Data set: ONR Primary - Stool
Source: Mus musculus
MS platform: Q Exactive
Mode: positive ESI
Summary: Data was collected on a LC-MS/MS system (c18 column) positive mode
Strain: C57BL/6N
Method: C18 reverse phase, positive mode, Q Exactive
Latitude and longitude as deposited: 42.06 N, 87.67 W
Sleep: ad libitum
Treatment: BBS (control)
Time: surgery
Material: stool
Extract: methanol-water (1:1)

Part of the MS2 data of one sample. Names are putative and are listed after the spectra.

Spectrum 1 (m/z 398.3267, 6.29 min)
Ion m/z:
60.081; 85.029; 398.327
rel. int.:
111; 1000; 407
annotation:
C3H10N+; C4H5O2+; precursor
Spectrum 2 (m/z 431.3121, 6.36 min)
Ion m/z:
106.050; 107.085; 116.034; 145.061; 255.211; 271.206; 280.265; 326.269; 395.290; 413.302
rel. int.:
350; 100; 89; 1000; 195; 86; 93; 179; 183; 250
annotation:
C3H8NO3+; C8H11+; C4H6NO3+; C5H9N2O3+; C19H27+; C19H27O+; C18H34NO+; C19H36NO3+; C22H39N2O4+ (loss of 2 H2O); C22H41N2O5+ (loss of H2O)
Spectrum 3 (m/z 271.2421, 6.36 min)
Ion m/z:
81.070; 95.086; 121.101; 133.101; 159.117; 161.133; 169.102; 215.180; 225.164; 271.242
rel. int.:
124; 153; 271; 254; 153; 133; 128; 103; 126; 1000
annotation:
C6H9+; C7H11+; C9H13+; C10H13+; C12H15+; C12H17+; -; C16H23+ (loss of C4H8); -; precursor

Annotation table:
1 (398.3267): Composition C23H44NO4+; not identified further. Confidence 1.00.
2 (431.3121): Likely formula C22H42N2O6 ([M+H]+, ion C22H43N2O6+). Confidence 0.90.
Ranked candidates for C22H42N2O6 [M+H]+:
  15% N-3-hydroxy-13-methyl-hexadecanoyl glycyl-serine, CC(C)CCCCCCCCCCCC(O)CC(=O)NCC(=O)NC(CO)C(=O)O
  5% CCCCCCCCCCCCCCC(O)CC(=O)NCC(=O)NC(CO)C(=O)O (in silico)
  3% CCCC(C)CCCCCCCCCC(O)CC(=O)NCC(=O)NC(CO)C(=O)O
  77% none of these
3 (271.2421): Composition C20H31+; not identified further.
Ranked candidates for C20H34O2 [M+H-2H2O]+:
  15% mestanolone m, CC12CCC(O)CC1CCC1C2CCC2(C)C1CCC2(C)O
  85% none of these
